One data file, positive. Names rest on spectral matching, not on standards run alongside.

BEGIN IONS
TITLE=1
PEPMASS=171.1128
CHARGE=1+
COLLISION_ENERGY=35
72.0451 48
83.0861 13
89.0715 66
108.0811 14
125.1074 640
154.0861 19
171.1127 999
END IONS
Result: Likely formula C8H14N2O2 ([M+H]+, ion C8H15N2O2+). Class: Carboxylic acids and derivatives. Elutes at 26 s.
Peak assignments: m/z 72.0451 C3H6NO+ (C5H9NO lost) | m/z 89.0715 C3H9N2O+ (C5H6O lost) | m/z 125.1074 C7H13N2+ (CH2O2 lost) | m/z 171.1127 C8H15N2O2+ (precursor)

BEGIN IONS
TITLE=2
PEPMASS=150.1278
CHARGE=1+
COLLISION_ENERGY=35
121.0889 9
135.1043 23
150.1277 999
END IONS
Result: The ion is C10H16N+. Elutes at 14 s.
Peak assignments: m/z 121.0889 C8H11N+• | m/z 135.1043 C9H13N+• | m/z 150.1277 C10H16N+ (precursor)

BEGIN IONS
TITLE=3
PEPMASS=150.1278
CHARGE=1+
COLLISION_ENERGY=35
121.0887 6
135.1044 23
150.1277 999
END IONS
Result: The ion is C10H16N+. Elutes at 26 s.
Peak assignments: m/z 121.0887 C8H11N+• | m/z 135.1044 C9H13N+• | m/z 150.1277 C10H16N+ (precursor)

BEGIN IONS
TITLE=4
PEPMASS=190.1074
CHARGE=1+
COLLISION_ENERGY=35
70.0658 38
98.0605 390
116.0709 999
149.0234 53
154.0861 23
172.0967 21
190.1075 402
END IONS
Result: The ion is C8H16NO4+. Class: Carboxylic acids and derivatives. Elutes at 28 s.
Peak assignments: m/z 98.0605 C5H8NO+ (C3H8O3 lost) | m/z 116.0709 C5H10NO2+ (C3H6O2 lost) | m/z 190.1075 C8H16NO4+ (precursor)

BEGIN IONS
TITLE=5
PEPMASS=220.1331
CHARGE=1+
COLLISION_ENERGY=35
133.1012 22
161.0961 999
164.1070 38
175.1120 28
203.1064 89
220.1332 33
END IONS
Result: The ion is C13H18NO2+. Elutes at 19 s.
Peak assignments: m/z 161.0961 C11H13O+ (C2H5NO lost) | m/z 203.1064 C13H15O2+ (NH3 lost) | m/z 220.1332 C13H18NO2+ (precursor)

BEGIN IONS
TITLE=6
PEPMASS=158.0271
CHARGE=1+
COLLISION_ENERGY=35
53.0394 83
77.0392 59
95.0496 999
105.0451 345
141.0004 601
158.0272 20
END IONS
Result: Benzenesulfonamide, C6H7NO2S, [M+H]+, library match (level 2). SMILES N=S(=O)(O)c1ccccc1. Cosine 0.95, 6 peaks. Elutes at 28 s.
Peak assignments: m/z 53.0394 C4H5+ | m/z 77.0392 C6H5+ phenyl | m/z 95.0496 C6H7O+ (HNOS lost) | m/z 141.0004 C6H5O2S+ (NH3 lost) | m/z 158.0272 C6H8NO2S+ (precursor)

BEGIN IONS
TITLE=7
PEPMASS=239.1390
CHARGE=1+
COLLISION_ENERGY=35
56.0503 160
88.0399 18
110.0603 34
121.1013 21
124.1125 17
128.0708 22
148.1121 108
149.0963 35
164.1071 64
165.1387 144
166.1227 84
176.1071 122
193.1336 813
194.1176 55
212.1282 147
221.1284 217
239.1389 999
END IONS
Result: The ion is C12H19N2O3+. Class: Carboxylic acids and derivatives. Elutes at 3 s.
Peak assignments: m/z 56.0503 C3H6N+ | m/z 110.0603 C6H8NO+ | m/z 148.1121 C10H14N+ (C2H5NO3 lost) | m/z 149.0963 C10H13O+ (C2H6N2O2 lost) | m/z 164.1071 C10H14NO+ (C2H5NO2 lost) | m/z 165.1387 C10H17N2+ (C2H2O3 lost) | m/z 166.1227 C10H16NO+ (C2H3NO2 lost) | m/z 176.1071 C11H14NO+ (CH5NO2 lost) | m/z 193.1336 C11H17N2O+ (CH2O2 lost) | m/z 194.1176 C11H16NO2+ (CH3NO lost) | m/z 212.1282 C11H18NO3+ (HCN lost) | m/z 221.1284 C12H17N2O2+ (H2O lost) | m/z 239.1389 C12H19N2O3+ (precursor)

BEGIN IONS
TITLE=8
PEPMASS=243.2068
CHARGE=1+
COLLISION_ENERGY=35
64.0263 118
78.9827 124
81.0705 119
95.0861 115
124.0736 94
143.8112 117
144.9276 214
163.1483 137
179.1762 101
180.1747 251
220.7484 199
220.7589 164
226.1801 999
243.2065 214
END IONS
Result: The ion is C13H27N2O2+. Elutes at 23 s.
Peak assignments: m/z 81.0705 C6H9+ | m/z 95.0861 C7H11+ | m/z 163.1483 C12H19+ (CH8N2O2 lost) | m/z 180.1747 C12H22N+ (CH5NO2 lost) | m/z 226.1801 C13H24NO2+ (NH3 lost) | m/z 243.2065 C13H27N2O2+ (precursor)

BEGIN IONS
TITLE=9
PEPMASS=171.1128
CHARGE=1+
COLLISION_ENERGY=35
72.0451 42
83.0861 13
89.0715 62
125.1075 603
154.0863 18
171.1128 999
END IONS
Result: Likely formula C8H14N2O2 ([M+H]+, ion C8H15N2O2+). Class: Carboxylic acids and derivatives. Elutes at 14 s.
Peak assignments: m/z 72.0451 C3H6NO+ (C5H9NO lost) | m/z 89.0715 C3H9N2O+ (C5H6O lost) | m/z 125.1075 C7H13N2+ (CH2O2 lost) | m/z 171.1128 C8H15N2O2+ (precursor)

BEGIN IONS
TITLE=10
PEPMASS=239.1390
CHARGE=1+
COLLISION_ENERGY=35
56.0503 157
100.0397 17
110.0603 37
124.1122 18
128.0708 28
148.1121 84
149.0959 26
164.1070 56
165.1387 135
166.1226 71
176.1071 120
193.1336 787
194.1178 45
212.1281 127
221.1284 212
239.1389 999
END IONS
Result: The ion is C12H19N2O3+. Class: Carboxylic acids and derivatives. Elutes at 27 s.
Peak assignments: m/z 56.0503 C3H6N+ | m/z 110.0603 C6H8NO+ | m/z 148.1121 C10H14N+ (C2H5NO3 lost) | m/z 164.1070 C10H14NO+ (C2H5NO2 lost) | m/z 165.1387 C10H17N2+ (C2H2O3 lost) | m/z 166.1226 C10H16NO+ (C2H3NO2 lost) | m/z 176.1071 C11H14NO+ (CH5NO2 lost) | m/z 193.1336 C11H17N2O+ (CH2O2 lost) | m/z 194.1178 C11H16NO2+ (CH3NO lost) | m/z 212.1281 C11H18NO3+ (HCN lost) | m/z 221.1284 C12H17N2O2+ (H2O lost) | m/z 239.1389 C12H19N2O3+ (precursor)

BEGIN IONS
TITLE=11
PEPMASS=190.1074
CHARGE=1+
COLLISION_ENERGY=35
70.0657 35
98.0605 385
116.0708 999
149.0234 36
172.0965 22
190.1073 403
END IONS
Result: The ion is C8H16NO4+. Class: Carboxylic acids and derivatives. Elutes at 4 s.
Peak assignments: m/z 98.0605 C5H8NO+ (C3H8O3 lost) | m/z 116.0708 C5H10NO2+ (C3H6O2 lost) | m/z 190.1073 C8H16NO4+ (precursor)

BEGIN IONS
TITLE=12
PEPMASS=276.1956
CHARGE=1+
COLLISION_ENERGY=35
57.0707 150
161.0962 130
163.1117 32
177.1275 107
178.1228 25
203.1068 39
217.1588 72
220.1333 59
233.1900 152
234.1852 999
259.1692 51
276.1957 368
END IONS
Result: The ion is C17H26NO2+. Elutes at 13 s.
Possible structures for C17H25NO2 [M+H]+ (probability): CC(C)(C)c1cc(C2CC(=O)N2)cc(C(C)(C)C)c1O (in silico) (0.10) | 3-(3,5-ditert-butyl-2-hydroxyphenyl)prop-2-enamide, CC(C)(C)c1cc(C=CC(N)=O)c(O)c(C(C)(C)C)c1 (0.03) | other (0.87)
Peak assignments: m/z 57.0707 C4H9+ | m/z 161.0962 C11H13O+ | m/z 177.1275 C12H17O+ (C5H9NO lost) | m/z 217.1588 C15H21O+ (C2H5NO lost) | m/z 220.1333 C13H18NO2+ (C4H8 lost) | m/z 233.1900 C16H25O+ (HNCO lost) | m/z 234.1852 C15H24NO+ (C2H2O lost) | m/z 259.1692 C17H23O2+ (NH3 lost) | m/z 276.1957 C17H26NO2+ (precursor)

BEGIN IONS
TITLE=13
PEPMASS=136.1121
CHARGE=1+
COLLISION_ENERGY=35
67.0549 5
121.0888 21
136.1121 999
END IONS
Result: The ion is C9H14N+. Elutes at 25 s.
Peak assignments: m/z 67.0549 C5H7+ (C4H7N lost) | m/z 121.0888 C8H11N+• | m/z 136.1121 C9H14N+ (precursor)

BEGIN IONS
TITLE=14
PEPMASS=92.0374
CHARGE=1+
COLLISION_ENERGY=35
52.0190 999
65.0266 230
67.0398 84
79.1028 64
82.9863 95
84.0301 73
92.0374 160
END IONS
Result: Unassigned. Elutes at 9 s.

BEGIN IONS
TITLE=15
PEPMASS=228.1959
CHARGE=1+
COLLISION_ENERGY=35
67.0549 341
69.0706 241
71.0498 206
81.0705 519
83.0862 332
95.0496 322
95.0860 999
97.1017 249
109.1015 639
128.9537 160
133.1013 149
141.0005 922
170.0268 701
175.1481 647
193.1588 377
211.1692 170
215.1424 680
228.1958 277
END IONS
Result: The ion is C13H26NO2+. Elutes at 30 s.
Peak assignments: m/z 67.0549 C5H7+ | m/z 69.0706 C5H9+ | m/z 71.0498 C4H7O+ | m/z 81.0705 C6H9+ | m/z 83.0862 C6H11+ | m/z 95.0496 C6H7O+ | m/z 95.0860 C7H11+ | m/z 97.1017 C7H13+ | m/z 109.1015 C8H13+ | m/z 133.1013 C10H13+ (C3H13NO2 lost) | m/z 175.1481 C13H19+ (2 H2O + NH3 lost) | m/z 193.1588 C13H21O+ (H2O + NH3 lost) | m/z 211.1692 C13H23O2+ (NH3 lost) | m/z 228.1958 C13H26NO2+ (precursor)

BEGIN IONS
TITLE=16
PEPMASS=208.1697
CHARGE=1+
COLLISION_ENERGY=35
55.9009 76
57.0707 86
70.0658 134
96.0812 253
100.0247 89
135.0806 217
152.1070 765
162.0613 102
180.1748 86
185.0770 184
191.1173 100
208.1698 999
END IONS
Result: The ion is C13H22NO+. Elutes at 11 s.
Possible structures for C13H21NO [M+H]+ (probability): 4-[2-(tert-butylamino)ethyl]-2-methylphenol, Cc1cc(CCNC(C)(C)C)ccc1O (0.13) | 4-[3-(tert-butylamino)propyl]phenol, CC(C)(C)NCCCc1ccc(O)cc1 (0.06) | other (0.81)
Peak assignments: m/z 57.0707 C4H9+ | m/z 70.0658 C4H8N+ | m/z 96.0812 C6H10N+ | m/z 135.0806 C9H11O+ (C4H11N lost) | m/z 152.1070 C9H14NO+ (C4H8 lost) | m/z 180.1748 C12H22N+ (CO lost) | m/z 208.1698 C13H22NO+ (precursor)

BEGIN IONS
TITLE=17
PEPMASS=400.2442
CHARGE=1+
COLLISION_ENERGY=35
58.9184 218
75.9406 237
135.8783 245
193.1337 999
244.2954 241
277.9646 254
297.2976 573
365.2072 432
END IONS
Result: Not annotated. Elutes at 23 s.

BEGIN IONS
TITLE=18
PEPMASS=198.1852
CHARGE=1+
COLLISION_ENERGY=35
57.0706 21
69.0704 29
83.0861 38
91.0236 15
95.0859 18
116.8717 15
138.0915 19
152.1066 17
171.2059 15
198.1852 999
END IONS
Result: The ion is C12H24NO+. Elutes at 8 s.
Peak assignments: m/z 57.0706 C4H9+ | m/z 69.0704 C5H9+ | m/z 83.0861 C6H11+ | m/z 95.0859 C7H11+ | m/z 198.1852 C12H24NO+ (precursor)

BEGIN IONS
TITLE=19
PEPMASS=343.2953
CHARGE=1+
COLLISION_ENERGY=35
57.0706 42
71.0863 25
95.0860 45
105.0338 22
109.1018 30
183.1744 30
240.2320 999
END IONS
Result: Lauramidopropyl betaine, C19H39N2O3, [M]+, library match (level 2). SMILES CCCCCCCCCCCC(=O)NCCC[N+](C)(C)CC(=O)O Chain, branch and double-bond positions are not determined. (Organic acids and derivatives > Carboxylic acids and derivatives). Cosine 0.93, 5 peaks. Elutes at 20 s.
Peak assignments: m/z 57.0706 C4H9+ | m/z 71.0863 C5H11+ | m/z 95.0860 C7H11+ | m/z 109.1018 C8H13+ | m/z 240.2320 C15H30NO+

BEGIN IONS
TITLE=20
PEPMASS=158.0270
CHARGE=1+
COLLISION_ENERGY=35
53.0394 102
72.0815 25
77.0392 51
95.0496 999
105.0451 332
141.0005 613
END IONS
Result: The ion is C6H8NO2S+. Class: Benzene and substituted derivatives. Elutes at 5 s.
Peak assignments: m/z 53.0394 C4H5+ | m/z 77.0392 C6H5+ (H3NO2S lost) | m/z 95.0496 C6H7O+ (HNOS lost) | m/z 141.0005 C6H5O2S+ (NH3 lost)

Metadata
MS platform: Q Exactive
Sample metadata: run type: pooled QC; method: HILIC positive mode DDA; material: Marine particulate matter; chromatography: HILIC; SeQuant ZIC- pHILIC (150 x 2.1mm,5um)
Data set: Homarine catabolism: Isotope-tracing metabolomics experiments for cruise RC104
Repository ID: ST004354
